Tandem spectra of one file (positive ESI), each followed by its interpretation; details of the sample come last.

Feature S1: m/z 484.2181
117.0547; 68 <C5H9O3+>
311.1282; 48
329.1383; 49
343.1549; 46 <C20H23O5+>
357.1321; 49
371.1493; 70 <C21H23O6+>
389.1598; 68 <C21H25O7+ loss of C2H9NO3>
399.1400; 49
403.1781; 55
417.1529; 79
431.1654; 65
435.1676; 71
449.1814; 100 <C23H29O9+ loss of H2O + NH3>
467.1931; 54 <C23H31O10+ loss of NH3>
The ion is C23H34NO10+. Elutes at 6.5 min.

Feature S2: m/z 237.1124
81.0702; 4 <C6H9+>
95.0856; 4 <C7H11+>
117.0700; 7 <C9H9+>
119.0857; 4
135.0806; 6 <C9H11O+>
137.1326; 4 <C10H17+ loss of C3O4>
145.0653; 3
149.0963; 14 <C10H13O+ loss of C3H4O3>
163.0756; 11 <C10H11O2+ loss of C3H6O2>
177.0912; 100 <C11H13O2+ loss of C2H4O2>
179.1069; 4
205.0861; 9 <C12H13O3+ loss of CH4O>
219.1377; 3
237.1121; 19 <C13H17O4+ precursor>
The ion is C13H17O4+. Elutes at 6.5 min.

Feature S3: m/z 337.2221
83.0857; 65 <C6H11+>
89.0598; 100 <C4H9O2+>
111.0805; 55 <C7H11O+>
113.0598; 21 <C6H9O2+>
129.0910; 11 <C7H13O2+>
133.0860; 40 <C6H13O3+>
143.1068; 70 <C8H15O2+>
155.1067; 23 <C9H15O2+>
177.1123; 20 <C8H17O4+>
199.1116; 12
217.1222; 12
259.1331; 17
273.1487; 12
319.1540; 18
C16H33O7+; most likely C16H32O7 as [M+H]+. No structure assigned. Elutes at 6.7 min.

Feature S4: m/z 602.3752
81.0700; 9 <C6H9+>
83.0493; 4 <C5H7O+>
87.0442; 12 <C4H7O2+>
89.0598; 72 <C4H9O2+>
99.0442; 100 <C5H7O2+>
99.0806; 21 <C6H11O+>
117.0545; 4 <C5H9O3+>
133.0860; 57 <C6H13O3+>
143.0704; 5 <C7H11O3+>
143.1069; 7 <C8H15O2+>
177.1125; 14 <C8H17O4+>
347.2057; 4
447.3465; 5
585.3466; 6 <C27H53O13+ loss of NH3>
C27H56NO13+; most likely C27H52O13 as [M+NH4]+. No structure assigned. Elutes at 6.7 min.

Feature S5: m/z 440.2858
81.0701; 10 <C6H9+>
89.0598; 71 <C4H9O2+>
99.0805; 57 <C6H11O+>
109.0650; 11 <C7H9O+>
133.0861; 45 <C6H13O3+>
141.0911; 100 <C8H13O2+>
153.0912; 24 <C9H13O2+>
177.1123; 19 <C8H17O4+>
283.1750; 33 <C12H27O7+>
327.1592; 11
345.1333; 10
359.1863; 10
405.1447; 10
405.1997; 13
C20H42NO9+; most likely C20H38O9 as [M+NH4]+. No structure assigned. Elutes at 6.6 min.

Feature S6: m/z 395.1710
173.0965; 56 <C12H13O+>
215.1072; 63 <C14H15O2+>
229.1229; 64 <C15H17O2+>
243.1011; 57 <C15H15O3+>
243.1378; 58 <C16H19O2+>
257.1173; 66 <C16H17O3+>
271.1332; 73 <C17H19O3+>
299.1280; 89 <C18H19O4+ loss of C2H8O4>
317.1384; 90 <C18H21O5+ loss of C2H6O3>
331.1537; 57 <C19H23O5+ loss of CH2O2 + H2O>
345.1316; 56
359.1491; 55 <C20H23O6+ loss of 2 H2O>
377.1570; 67
395.1692; 100 <C20H27O8+ precursor>
The ion is C20H27O8+. Elutes at 6.5 min.

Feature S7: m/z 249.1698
83.0858; 100 <C6H11+>
89.0598; 7 <C4H9O2+>
99.0443; 3
111.0806; 81 <C7H11O+>
115.0755; 21 <C6H11O2+>
117.0550; 3
129.0911; 42 <C7H13O2+>
143.1069; 58 <C8H15O2+>
155.1069; 20 <C9H15O2+ loss of C3H10O3>
161.0963; 3
189.0911; 4
203.1065; 3
217.1432; 6 <C11H21O4+ loss of CH4O>
231.1371; 3
C12H25O5+; most likely C12H24O5 as [M+H]+. No structure assigned. Likely class: Fatty Acyls. Elutes at 6.3 min.

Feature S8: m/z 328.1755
90.0551; 100 <C3H8NO2+>
101.0598; 21 <C5H9O2+>
119.0856; 14 <C9H11+>
133.1013; 31 <C10H13+>
161.0963; 40 <C11H13O+>
179.1068; 28 <C11H15O2+>
189.0911; 27
208.1335; 19 <C12H18NO2+>
221.1175; 17 <C13H17O3+>
268.1544; 43 <C14H22NO4+ loss of C2H4O2>
293.1386; 15 <C16H21O5+ loss of H2O + NH3>
296.1488; 14 <C15H22NO5+ loss of CH4O>
311.1494; 13 <C16H23O6+ loss of NH3>
328.1777; 23 <C16H26NO6+ precursor>
The ion is C16H26NO6+. Elutes at 6.6 min.

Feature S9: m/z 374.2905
81.0701; 4
85.0286; 100 <C4H5O2+>
95.0856; 5 <C7H11+>
97.1012; 4
99.0441; 25 <C5H7O2+>
121.1012; 4 <C9H13+>
177.1639; 8 <C13H21+>
195.1745; 9 <C13H23O+>
279.1225; 5
297.2057; 21 <C17H29O4+ loss of C3H11NO>
307.1181; 4
325.1286; 5
339.1442; 4
374.2914; 95 <C20H40NO5+ precursor>
Lipid: CAR 13:0;O (C20H39NO5, [M+H]+). Elutes at 6.7 min.

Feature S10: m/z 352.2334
81.0701; 10 <C6H9+>
87.0442; 4
89.0598; 44 <C4H9O2+>
99.0441; 4 <C5H7O2+>
99.0805; 58 <C6H11O+>
109.0649; 10 <C7H9O+>
133.0861; 20 <C6H13O3+>
141.0911; 100 <C8H13O2+>
153.0912; 11 <C9H13O2+>
171.1019; 9 <C9H15O3+>
177.1124; 12 <C8H17O4+>
195.1229; 39 <C8H19O5+>
317.1383; 5
335.1494; 6
C16H34NO7+; most likely C16H30O7 as [M+NH4]+. No structure assigned. Elutes at 6.3 min.

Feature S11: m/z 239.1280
107.0856; 27 <C8H11+>
111.0442; 46 <C6H7O2+>
119.0857; 31 <C9H11+>
133.1014; 35 <C10H13+>
135.0806; 35 <C9H11O+>
137.0600; 25 <C8H9O2+>
147.0806; 25 <C10H11O+ loss of C3H8O3>
161.0963; 67 <C11H13O+ loss of C2H6O3>
163.0755; 47 <C10H11O2+ loss of C3H8O2>
179.0709; 32 <C10H11O3+ loss of C3H8O>
179.1069; 100 <C11H15O2+ loss of C2H4O2>
193.1228; 27 <C12H17O2+ loss of CH2O2>
207.1018; 75 <C12H15O3+ loss of CH4O>
239.1261; 32 <C13H19O4+ precursor>
The ion is C13H19O4+. Elutes at 6.7 min.

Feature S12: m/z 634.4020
87.0442; 30 <C4H7O2+>
89.0598; 100 <C4H9O2+>
99.0442; 4 <C5H7O2+>
99.0806; 4 <C6H11O+>
101.0599; 3
115.0755; 81 <C6H11O2+>
117.0548; 4
127.0755; 17 <C7H11O2+>
131.0704; 10 <C6H11O3+>
133.0860; 61 <C6H13O3+>
159.1021; 4
175.0968; 4
177.1124; 16 <C8H17O4+>
585.3481; 7 <C27H53O13+ loss of CH7NO>
C28H60NO14+; most likely C28H56O14 as [M+NH4]+. No structure assigned. Elutes at 6.4 min.
Ranked candidates for C28H56O14 [M+NH4]+: C=COCCOCCOCCOCCOCCOCCOCCOCCOCCOCCOCCOCCOCCO (in silico): 0.09; OCCOCCOCCOCCOCCOCCOCC=CCOCCOCCOCCOCCOCCOCCO (in silico): 0.04; CCCC(=O)OCCOCCOCCOCCOCCOCCOCCOCCOCCOCCOCCOCCO: 0.04; not listed: 0.83

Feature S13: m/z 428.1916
273.1122; 59
287.1277; 52 <C17H19O4+>
315.1223; 54 <C18H19O5+>
333.1333; 83 <C18H21O6+ loss of C2H9NO3>
347.1488; 53 <C19H23O6+ loss of CH7NO3>
351.1441; 52 <C18H23O7+ loss of C2H7NO2>
361.1277; 64 <C19H21O7+ loss of CH9NO2>
361.1656; 68
365.1595; 61 <C19H25O7+ loss of CH5NO2>
375.1812; 61
379.1389; 99 <C19H23O8+ loss of CH7NO>
393.1534; 100 <C20H25O8+ loss of H2O + NH3>
393.1927; 63
411.1591; 57
The ion is C20H30NO9+. Elutes at 6.7 min.

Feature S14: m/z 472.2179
89.0599; 25 <C4H9O2+>
117.0548; 100 <C5H9O3+>
299.1277; 31
317.1387; 22
345.1334; 28 <C19H21O6+>
359.1501; 36 <C20H23O6+>
363.1438; 23 <C19H23O7+>
377.1613; 39 <C20H25O7+ loss of C2H9NO3>
387.1417; 24
391.1783; 23
405.1553; 45 <C21H25O8+ loss of CH9NO2>
419.1641; 22
423.1692; 40
437.1829; 46
C22H34NO10+; most likely C22H30O10 as [M+NH4]+. No structure assigned. Elutes at 6.6 min.

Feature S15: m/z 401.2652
100.1122; 30 <C6H14N+>
111.0442; 15 <C6H7O2+>
114.0915; 50 <C6H12NO+>
128.0707; 11 <C6H10NO2+>
146.1175; 9 <C7H16NO2+>
182.1542; 28 <C11H20NO+>
210.1491; 100 <C12H20NO2+>
227.1758; 7 <C12H23N2O2+>
228.1599; 16 <C12H22NO3+>
242.1753; 87 <C13H24NO3+>
259.2018; 16 <C13H27N2O3+>
337.2126; 24 <C18H29N2O4+ loss of C2H8O2>
369.2389; 42 <C19H33N2O5+ loss of CH4O>
401.2606; 31 <C20H37N2O6+ precursor>
C20H37N2O6+; most likely C20H36N2O6 as [M+H]+. No structure assigned. Likely class: Fatty Acyls. Elutes at 6.3 min.
Ranked candidates for C20H36N2O6 [M+H]+: COC(=O)CCCCC(=O)NCCCCCCNC(=O)CCCCC(=O)OC: 0.24; O=C(O)CCCCCC(=O)NCCCCCCNC(=O)CCCCCC(=O)O: 0.03; not listed: 0.73

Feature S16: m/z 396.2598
81.0701; 16 <C6H9+>
87.0442; 11 <C4H7O2+>
89.0598; 100 <C4H9O2+>
99.0805; 54 <C6H11O+>
109.0650; 16 <C7H9O+>
133.0861; 83 <C6H13O3+>
141.0911; 82 <C8H13O2+>
153.0912; 11 <C9H13O2+>
171.1019; 20 <C9H15O3+>
177.1124; 13 <C8H17O4+>
239.1492; 83 <C10H23O6+>
301.1429; 6
361.1647; 12
379.1751; 10
C18H38NO8+; most likely C18H34O8 as [M+NH4]+. No structure assigned. Elutes at 6.5 min.

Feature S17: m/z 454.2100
253.1225; 30
295.1323; 31 <C19H19O3+>
299.1278; 38
313.1428; 43 <C19H21O4+>
327.1226; 31 <C19H19O5+>
341.1389; 44 <C20H21O5+>
359.1495; 60 <C20H23O6+ loss of C2H9NO3>
373.1648; 48 <C21H25O6+ loss of CH7NO3>
387.1442; 49 <C21H23O7+ loss of CH9NO2>
391.1773; 39
401.1546; 49
405.1564; 45 <C21H25O8+ loss of CH7NO>
419.1692; 100 <C22H27O8+ loss of H2O + NH3>
437.1839; 58
C22H32NO9+; most likely C22H28O9 as [M+NH4]+. No structure assigned. Elutes at 6.3 min.

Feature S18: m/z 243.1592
81.0337; 23 <C5H5O+>
81.0701; 5 <C6H9+>
95.0493; 5 <C6H7O+>
99.0805; 4
105.0699; 5 <C8H9+>
109.0649; 4
133.1013; 10 <C10H13+>
141.0547; 10 <C7H9O3+>
141.1274; 9 <C9H17O+>
147.1169; 7 <C11H15+ loss of C2H8O4>
151.1119; 12 <C10H15O+ loss of C3H8O3>
165.1276; 100 <C11H17O+ loss of C2H6O3>
169.1224; 5 <C10H17O2+ loss of C3H6O2>
225.1487; 14 <C13H21O3+ loss of H2O>
C13H23O4+; most likely C13H22O4 as [M+H]+. No structure assigned. Elutes at 6.6 min.

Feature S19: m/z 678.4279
81.0701; 4 <C6H9+>
87.0442; 46 <C4H7O2+>
89.0599; 100 <C4H9O2+>
99.0443; 13 <C5H7O2+>
99.0806; 11 <C6H11O+>
115.0755; 67 <C6H11O2+>
117.0550; 7 <C5H9O3+>
127.0754; 12 <C7H11O2+>
131.0704; 18 <C6H11O3+>
133.0861; 67 <C6H13O3+>
143.1067; 4 <C8H15O2+>
175.0968; 7 <C8H15O4+>
177.1124; 17 <C8H17O4+>
629.3709; 6
C30H64NO15+; most likely C30H60O15 as [M+NH4]+. No structure assigned. Elutes at 6.5 min.

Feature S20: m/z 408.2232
83.0494; 4
101.0598; 11 <C5H9O2+>
111.0441; 25 <C6H7O2+>
129.0547; 14 <C6H9O3+>
147.0653; 5 <C6H11O4+>
169.0863; 6 <C9H13O3+>
187.0967; 100 <C9H15O4+>
245.1384; 26 <C12H21O5+>
313.1430; 3
345.1700; 3
359.1526; 3
373.1895; 23
376.1816; 3
391.1764; 6
C18H34NO9+; most likely C18H30O9 as [M+NH4]+. No structure assigned. Likely class: Carboxylic acids and derivatives. Elutes at 6.7 min.
Ranked candidates for C18H30O9 [M+NH4]+: CC(COC(=O)CCCCC(=O)O)OCC(C)OC(=O)CCCCC(=O)O: 0.19; CC(COCC(C)OC(=O)CCCCC(=O)O)OC(=O)CCCCC(=O)O (in silico): 0.08; not listed: 0.73

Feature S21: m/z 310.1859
115.0755; 78 <C6H11O2+>
117.0547; 100 <C5H9O3+>
161.0810; 26 <C7H13O4+>
261.1331; 3
Best ion formula, uncertain: C13H28NO7+. Elutes at 6.4 min.

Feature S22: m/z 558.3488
81.0701; 13 <C6H9+>
87.0442; 16 <C4H7O2+>
89.0599; 73 <C4H9O2+>
99.0442; 100 <C5H7O2+>
99.0806; 31 <C6H11O+>
117.0549; 12 <C5H9O3+>
133.0860; 60 <C6H13O3+>
143.1068; 9 <C8H15O2+>
177.1126; 13 <C8H17O4+>
187.1325; 8 <C10H19O3+>
303.1802; 8 <C15H27O6+>
347.2071; 10
447.3466; 10
541.3220; 9 <C25H49O12+ loss of NH3>
C25H52NO12+; most likely C25H48O12 as [M+NH4]+. No structure assigned. Elutes at 6.6 min.

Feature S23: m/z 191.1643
81.0701; 8 <C6H9+>
95.0857; 9 <C7H11+ loss of C3H12O3>
99.0805; 7 <C6H11O+ loss of C4H12O2>
115.1117; 13 <C7H15O+ loss of C3H8O2>
117.0699; 7
117.0911; 100 <C6H13O2+ loss of C4H10O>
123.0806; 6
131.0855; 14
145.1013; 11
147.9942; 9
156.9996; 7
158.9764; 6
163.0759; 7
173.0967; 8
C10H23O3+; most likely C10H22O3 as [M+H]+. No structure assigned. Elutes at 6.7 min.

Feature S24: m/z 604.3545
87.0442; 4 <C4H7O2+>
89.0598; 16 <C4H9O2+>
99.0443; 3
101.0599; 59 <C5H9O2+>
113.0598; 3
117.0548; 100 <C5H9O3+>
117.0912; 3
129.0911; 3
133.0862; 10 <C6H13O3+>
155.1069; 2
161.0812; 10 <C7H13O4+>
177.1123; 3
447.3473; 2
604.3618; 4 <C26H54NO14+ precursor>
C26H54NO14+; most likely C26H50O14 as [M+NH4]+. No structure assigned. Elutes at 6.5 min.
Ranked candidates for C26H50O14 [M+NH4]+: COC(=O)CCOCCOCCOCCOCCOCCOCCOCCOCCOCCOCCC(=O)OC: 0.12; CCOC(=O)CCOCCOCCOCCOCCOCCOCCOCCOCCOCCOCC(=O)OC: 0.09; COC(=O)COCCOCCOCCOCCOCCOCCOCCOCCOCCOCCOCC1CO1 (in silico): 0.03; not listed: 0.76

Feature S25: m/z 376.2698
81.0701; 13 <C6H9+>
90.0551; 100 <C3H8NO2+>
93.0699; 7 <C7H9+>
95.0856; 13 <C7H11+>
109.1013; 10 <C8H13+>
121.1012; 10 <C9H13+>
162.0915; 10 <C10H12NO+>
249.1124; 8
251.2006; 17 <C16H27O2+>
280.2271; 10 <C17H30NO2+ loss of C2H8O4>
308.2217; 10 <C18H30NO3+ loss of CH8O3>
309.1331; 9
327.1430; 7
340.2493; 15 <C19H34NO4+ loss of 2 H2O>
C19H38NO6+; most likely C19H37NO6 as [M+H]+. No structure assigned. Likely class: Carboxylic acids and derivatives. Elutes at 6.6 min.

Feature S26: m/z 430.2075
99.0441; 50 <C5H7O2+>
154.1592; 43 <C10H20N+>
275.1278; 45
289.1434; 47 <C17H21O4+>
303.1222; 52 <C17H19O5+>
317.1384; 64 <C18H21O5+>
321.1335; 51 <C17H21O6+>
335.1490; 73 <C18H23O6+ loss of C2H9NO3>
343.3044; 57
345.1332; 48 <C19H21O6+ loss of CH11NO3>
363.1443; 100 <C19H23O7+ loss of CH9NO2>
377.1586; 52 <C20H25O7+ loss of 2 H2O + NH3>
381.1546; 90 <C19H25O8+ loss of CH7NO>
395.1705; 84 <C20H27O8+ loss of H2O + NH3>
The ion is C20H32NO9+. Elutes at 6.6 min.

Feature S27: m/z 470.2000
89.0599; 42 <C4H9O2+>
99.0442; 100 <C5H7O2+>
117.0547; 76 <C5H9O3+>
133.0859; 35 <C6H13O3+>
315.1228; 33
329.1385; 37 <C19H21O5+>
357.1332; 45 <C20H21O6+>
357.1708; 35 <C21H25O5+>
375.1441; 51 <C20H23O7+ loss of C2H9NO3>
389.1593; 45 <C21H25O7+ loss of CH7NO3>
403.1348; 57
421.1443; 65
435.1570; 75
453.1700; 34
The ion is C22H32NO10+. Elutes at 6.4 min.

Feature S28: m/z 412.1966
89.0598; 27 <C4H9O2+>
117.0547; 100 <C5H9O3+>
139.1118; 28 <C9H15O+>
183.1382; 49 <C11H19O2+>
299.1277; 27 <C18H19O4+>
317.1383; 41 <C18H21O5+ loss of C2H9NO3>
331.1537; 26 <C19H23O5+ loss of CH7NO3>
345.1334; 29 <C19H21O6+ loss of CH9NO2>
349.1646; 30 <C19H25O6+ loss of CH5NO2>
359.1488; 24 <C20H23O6+ loss of 2 H2O + NH3>
363.1438; 41 <C19H23O7+ loss of CH7NO>
377.1594; 61 <C20H25O7+ loss of H2O + NH3>
377.2535; 28
395.1702; 43 <C20H27O8+ loss of NH3>
C20H30NO8+; most likely C20H26O8 as [M+NH4]+. No structure assigned. Elutes at 6.6 min.

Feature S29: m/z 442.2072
89.0599; 66 <C4H9O2+>
101.0599; 75 <C5H9O2+>
113.0233; 68 <C5H5O3+>
117.0548; 70 <C5H9O3+>
127.0392; 66 <C6H7O3+>
155.0341; 62 <C7H7O4+>
187.0605; 74 <C8H11O5+>
287.1277; 62
301.1435; 61 <C18H21O4+>
329.1383; 79 <C19H21O5+>
347.1490; 91 <C19H23O6+ loss of C2H9NO3>
375.1441; 85 <C20H23O7+ loss of CH9NO2>
393.1552; 86 <C20H25O8+ loss of CH7NO>
407.1704; 100 <C21H27O8+ loss of H2O + NH3>
C21H32NO9+; most likely C21H28O9 as [M+NH4]+. No structure assigned. Elutes at 6.6 min.

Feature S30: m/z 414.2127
99.0442; 100 <C5H7O2+>
273.1485; 42 <C17H21O3+>
301.1434; 52 <C18H21O4+>
319.1173; 47 <C17H19O6+ loss of C3H13NO2>
319.1543; 53 <C18H23O5+ loss of C2H9NO3>
333.1700; 50 <C19H25O5+ loss of CH7NO3>
347.1493; 53 <C19H23O6+ loss of CH9NO2>
351.1438; 44 <C18H23O7+ loss of C2H9NO>
361.1650; 57 <C20H25O6+ loss of 2 H2O + NH3>
365.1227; 47
365.1604; 59 <C19H25O7+ loss of CH7NO>
379.1373; 50
379.1759; 90 <C20H27O7+ loss of H2O + NH3>
397.1942; 42
C20H32NO8+; most likely C20H28O8 as [M+NH4]+. No structure assigned. Elutes at 6.4 min.

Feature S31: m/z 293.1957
83.0857; 88 <C6H11+>
89.0599; 38 <C4H9O2+>
111.0806; 74 <C7H11O+>
133.0861; 31 <C6H13O3+>
143.1068; 100 <C8H15O2+>
145.1012; 28 <C11H13+>
159.0806; 21 <C11H11O+>
159.1170; 21 <C12H15+>
173.0961; 30
187.1119; 30
215.1070; 30
233.1164; 29
247.1327; 20
275.1278; 23
C14H29O6+; most likely C14H28O6 as [M+H]+. No structure assigned. Elutes at 6.6 min.
Ranked candidates for C14H28O6 [M+H]+: COC(=O)CCCCCCOCCOCCOCCO (in silico): 0.10; not listed: 0.90

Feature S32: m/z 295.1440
91.0543; 19 <C7H7+>
132.0444; 2
132.0808; 5 <C9H10N+>
159.0919; 53 <C10H11N2+>
160.0758; 100 <C10H10NO+>
177.1024; 61 <C10H13N2O+>
263.1642; 6
277.1333; 10 <C18H17N2O+ loss of H2O>
295.1440; 24 <C18H19N2O2+ precursor>
C18H19N2O2+; most likely C18H18N2O2 as [M+H]+. No structure assigned. Elutes at 6.7 min.
Ranked candidates for C18H18N2O2 [M+H]+: O=C(Cc1ccccc1)NCCc1c[nH]c2ccc(O)cc12 (in silico): 0.06; N-[2-(2-oxo-1,3-dihydroindol-3-yl)ethyl]-2-phenylacetamide, O=C(Cc1ccccc1)NCCC1C(=O)Nc2ccccc21: 0.04; not listed: 0.90

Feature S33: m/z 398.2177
115.0755; 40 <C6H11O2+>
117.0547; 100 <C5H9O3+>
303.1224; 53 <C17H19O5+ loss of C3H13NO2>
303.1591; 36 <C18H23O4+ loss of C2H9NO3>
317.1386; 40 <C18H21O5+ loss of C2H11NO2>
317.1752; 52 <C19H25O4+ loss of CH7NO3>
331.1172; 40
335.1487; 45 <C18H23O6+ loss of C2H9NO>
345.1702; 52 <C20H25O5+ loss of 2 H2O + NH3>
349.1285; 55
363.1433; 75
363.1812; 75 <C20H27O6+ loss of H2O + NH3>
381.1537; 61
381.1924; 37 <C20H29O7+ loss of NH3>
C20H32NO7+; most likely C20H28O7 as [M+NH4]+. No structure assigned. Elutes at 6.5 min.

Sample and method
Source given for the study: environmental samples
Instrument: Q Exactive
Extract: solid-phase extraction (PPL)
Setting: coral reef, Moorea
Material: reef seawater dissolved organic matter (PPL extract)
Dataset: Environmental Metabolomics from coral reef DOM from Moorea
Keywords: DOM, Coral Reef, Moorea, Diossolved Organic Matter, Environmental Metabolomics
